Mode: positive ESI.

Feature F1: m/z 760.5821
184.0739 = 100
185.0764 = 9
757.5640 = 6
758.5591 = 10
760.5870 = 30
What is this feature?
Fragments are those of a phosphatidylcholine. Mass fits PC 34:1, C42H82NO8P, as [M+H]+. Eluted at 7.6 min.
Assigned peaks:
760.5870: precursor
184.0739: C12H10NO+

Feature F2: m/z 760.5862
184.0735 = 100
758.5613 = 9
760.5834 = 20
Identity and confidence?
Fragments are those of a phosphatidylcholine. Mass fits PC 34:1, C42H82NO8P, as [M+H]+. Only the total of carbons and double bonds is known. Eluted at 7.6 min.
Assigned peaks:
760.5834: precursor
184.0735: C5H15NO4P+

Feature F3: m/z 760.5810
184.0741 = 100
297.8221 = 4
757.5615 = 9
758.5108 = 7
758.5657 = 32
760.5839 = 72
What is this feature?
phosphatidylcholine; PC 34:1; C42H82NO8P; [M+H]+. Eluted at 7.5 min.
Assigned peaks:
760.5839: precursor
184.0741: C12H10NO+

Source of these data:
Organism or sample type: Mus musculus
Acquired on: Bruker impact HD (Q-TOF)
Study design: Untargeted metabolomics of maternal and fetal samples from mice at embryonic day 15.5 in a maternal immune stimulation (MIA) pregnancy model.
Time: embryonic day 15.5
Title: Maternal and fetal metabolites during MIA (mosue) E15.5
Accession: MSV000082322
